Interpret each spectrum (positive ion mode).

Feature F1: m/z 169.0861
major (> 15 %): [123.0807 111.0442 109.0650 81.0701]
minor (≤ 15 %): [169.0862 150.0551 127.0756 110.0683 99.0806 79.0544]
Fragment formulas: 111.0442 C6H7O2+, 109.0650 C7H9O+, 81.0701 C6H9+. Composition C9H13O3+; not identified further. RT 124 s.

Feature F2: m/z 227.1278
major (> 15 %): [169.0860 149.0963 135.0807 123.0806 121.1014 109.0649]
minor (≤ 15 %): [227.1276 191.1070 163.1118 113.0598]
Peaks explained: 169.0860 C9H13O3+, 109.0649 C7H9O+. Likely formula C12H18O4 ([M+H]+, ion C12H19O4+). RT 118 s.

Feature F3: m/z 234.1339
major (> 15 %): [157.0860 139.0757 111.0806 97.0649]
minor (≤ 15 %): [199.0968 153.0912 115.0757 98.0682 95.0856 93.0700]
Main product ions: 157.0860 C8H13O3+, 97.0649 C6H9O+. Likely formula C10H16O5 ([M+NH4]+, ion C10H20NO5+). Class: Lactones. RT 125 s.

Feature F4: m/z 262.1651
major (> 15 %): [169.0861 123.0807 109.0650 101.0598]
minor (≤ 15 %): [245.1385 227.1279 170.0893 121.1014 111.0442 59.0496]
Peaks explained: 227.1279 C12H19O4+, 169.0861 C9H13O3+, 109.0650 C7H9O+, 101.0598 C5H9O2+. Likely formula C12H20O5 ([M+NH4]+, ion C12H24NO5+). RT 124 s.

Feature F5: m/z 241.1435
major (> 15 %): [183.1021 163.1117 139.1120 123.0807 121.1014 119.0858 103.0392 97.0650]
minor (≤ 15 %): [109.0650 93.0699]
Main product ions: 183.1021 C10H15O3+, 163.1117 C11H15O+, 119.0858 C9H11+. Likely formula C13H20O4 ([M+H]+, ion C13H21O4+). RT 111 s.

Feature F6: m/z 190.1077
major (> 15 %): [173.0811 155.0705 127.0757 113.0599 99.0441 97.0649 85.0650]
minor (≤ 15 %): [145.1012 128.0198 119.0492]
Main product ions: 173.0811 C8H13O4+, 155.0705 C8H11O3+, 127.0757 C7H11O2+, 113.0599 C6H9O2+, 99.0441 C5H7O2+, 97.0649 C6H9O+. Composition C8H16NO4+; not identified further. RT 111 s.

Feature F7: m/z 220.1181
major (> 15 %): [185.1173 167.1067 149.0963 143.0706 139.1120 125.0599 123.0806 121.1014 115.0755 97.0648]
Assigned ions: 115.0755 C6H11O2+, 97.0648 C6H9O+. Likely formula C9H14O5 ([M+NH4]+, ion C9H18NO5+). RT 118 s.

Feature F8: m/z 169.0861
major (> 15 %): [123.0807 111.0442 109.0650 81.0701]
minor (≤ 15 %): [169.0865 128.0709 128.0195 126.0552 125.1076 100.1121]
Main product ions: 111.0442 C6H7O2+, 109.0650 C7H9O+, 81.0701 C6H9+. Likely formula C9H12O3 ([M+H]+, ion C9H13O3+). RT 113 s.
Possible structures for C9H12O3 [M+H]+ (probability): 3,5-dimethyl-5-(2-oxopropyl)furan-2-one, CC(=O)CC1(C)C=C(C)C(=O)O1 0.10 | 3-methyl-2-(3-oxobutyl)-2H-furan-5-one, CC(=O)CCC1OC(=O)C=C1C 0.09 | CC(=O)CCC1=C(C)COC1=O (in silico) 0.06 | something else 0.75

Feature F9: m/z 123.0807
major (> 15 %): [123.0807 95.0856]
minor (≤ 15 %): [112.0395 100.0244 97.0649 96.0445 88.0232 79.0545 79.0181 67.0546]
Fragments: 97.0649 C6H9O+, 95.0856 C7H11+, 79.0181 C5H3O+, 67.0546 C5H7+. Composition C8H11O+; not identified further. RT 114 s.

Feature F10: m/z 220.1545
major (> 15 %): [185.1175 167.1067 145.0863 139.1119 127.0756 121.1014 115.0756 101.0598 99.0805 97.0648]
Fragment formulas: 185.1175 C10H17O3+, 167.1067 C10H15O2+, 127.0756 C7H11O2+, 101.0598 C5H9O2+. Likely formula C10H18O4 ([M+NH4]+, ion C10H22NO4+). RT 121 s.

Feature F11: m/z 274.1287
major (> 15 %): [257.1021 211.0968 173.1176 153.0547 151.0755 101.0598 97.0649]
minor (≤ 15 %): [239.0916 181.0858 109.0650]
Fragments: 257.1021 C12H17O6+, 211.0968 C11H15O4+, 153.0547 C8H9O3+, 101.0598 C5H9O2+. Composition C12H20NO6+; not identified further. RT 124 s.

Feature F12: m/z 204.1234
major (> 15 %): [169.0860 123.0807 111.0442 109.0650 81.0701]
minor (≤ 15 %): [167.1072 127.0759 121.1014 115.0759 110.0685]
Main product ions: 169.0860 C9H13O3+, 109.0650 C7H9O+. Likely formula C9H14O4 ([M+NH4]+, ion C9H18NO4+). RT 123 s.

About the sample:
Organism or sample type: Mus musculus
Instrument: Q Exactive
Material: feces
Treatment: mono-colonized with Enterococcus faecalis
Title: Mono-Colonized GF Reporter Mice
Keywords: Germ-free, Mouse
